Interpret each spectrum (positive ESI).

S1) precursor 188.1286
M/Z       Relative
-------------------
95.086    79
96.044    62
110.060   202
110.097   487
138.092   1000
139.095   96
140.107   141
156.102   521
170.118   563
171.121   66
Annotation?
Likely formula C9H17NO3 ([M+H]+, ion C9H18NO3+). Confidence 0.99. RT = 134 s.
Assigned peaks: m/z 170.118 C9H16NO2+ loss of H2O; m/z 156.102 C8H14NO2+ loss of CH4O; m/z 140.107 C8H14NO+ loss of CH4O2; m/z 138.092 C8H12NO+ loss of CH6O2; m/z 110.097 C7H12N+ loss of C2H6O3; m/z 110.060 C6H8NO+ loss of C3H10O2; m/z 96.044 C5H6NO+ loss of C4H12O2; m/z 95.086 C7H11+ loss of C2H7NO3

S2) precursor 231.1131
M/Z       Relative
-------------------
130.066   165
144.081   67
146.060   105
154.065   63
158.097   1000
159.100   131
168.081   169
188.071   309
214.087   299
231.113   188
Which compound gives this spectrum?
[M+H]+ of Tetrahydroharman-3-carboxylic acid (C13H14N2O2); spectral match. CC1NC(C(=O)O)Cc2c1[nH]c1ccccc21. Class: Alkaloids and derivatives / Harmala alkaloids. RT = 128 s.
Assigned peaks: m/z 231.113 C13H15N2O2+ precursor; m/z 214.087 C13H12NO2+ loss of NH3; m/z 188.071 C11H10NO2+ loss of C2H5N; m/z 168.081 C12H10N+ loss of CH5NO2; m/z 158.097 C11H12N+ loss of C2H3NO2; m/z 154.065 C11H8N+ loss of C2H7NO2; m/z 146.060 C9H8NO+ loss of C4H7NO; m/z 144.081 C10H10N+ loss of C3H5NO2; m/z 130.066 C9H8N+ indolylmethyl (quinolinium)

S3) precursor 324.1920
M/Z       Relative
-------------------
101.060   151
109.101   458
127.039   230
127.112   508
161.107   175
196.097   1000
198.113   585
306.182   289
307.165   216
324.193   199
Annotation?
Likely formula C16H25N3O4 ([M+H]+, ion C16H26N3O4+). Confidence 0.80. RT = 141 s.
Assigned peaks: m/z 324.193 C16H26N3O4+ precursor; m/z 306.182 C16H24N3O3+ loss of H2O; m/z 198.113 C10H16NO3+; m/z 196.097 C10H14NO3+; m/z 161.107 C10H13N2+; m/z 127.112 C8H15O+; m/z 127.039 C6H7O3+; m/z 109.101 C8H13+; m/z 101.060 C5H9O2+

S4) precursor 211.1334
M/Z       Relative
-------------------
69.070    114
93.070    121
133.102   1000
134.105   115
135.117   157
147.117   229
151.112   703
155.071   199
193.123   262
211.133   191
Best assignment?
C12H18O3, seen as [M+H]+. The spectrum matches Jasmonic acid, C(C=CCC)C1C(=O)CCC1CC(=O)O (MSI level 2). Belongs to Fatty Acyls. RT = 157 s.
Assigned peaks: m/z 211.133 C12H19O3+ precursor; m/z 193.123 C12H17O2+ loss of H2O; m/z 155.071 C8H11O3+ (piece *CC1C(=O)CCC1CC(=O)O); m/z 151.112 C10H15O+ (piece *C1CCC(=O)C1CC=CCC); m/z 147.117 C11H15+ loss of CH2O2 + H2O; m/z 133.102 C10H13+ loss of C2H6O3; m/z 93.070 C7H9+; m/z 69.070 C5H9+ (piece *CC=CCC)

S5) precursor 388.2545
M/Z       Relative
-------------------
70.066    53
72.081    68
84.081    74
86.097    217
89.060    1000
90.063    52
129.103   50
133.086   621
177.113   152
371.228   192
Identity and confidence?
The ion is C16H38NO9+. Likely class: Organooxygen compounds. Confidence 0.99. RT = 154 s.
Assigned peaks: m/z 371.228 C16H35O9+ loss of NH3; m/z 177.113 C8H17O4+; m/z 133.086 C6H13O3+; m/z 89.060 C4H9O2+

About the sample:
Sample origin: Homo sapiens
Instrument: Q Exactive
Preparation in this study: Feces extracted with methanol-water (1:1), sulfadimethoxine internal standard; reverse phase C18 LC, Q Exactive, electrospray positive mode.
Extract: methanol-water (1:1)
Material: feces
Material form: lyophilized
Method: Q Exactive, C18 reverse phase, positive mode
Treatment: vegan diet
Data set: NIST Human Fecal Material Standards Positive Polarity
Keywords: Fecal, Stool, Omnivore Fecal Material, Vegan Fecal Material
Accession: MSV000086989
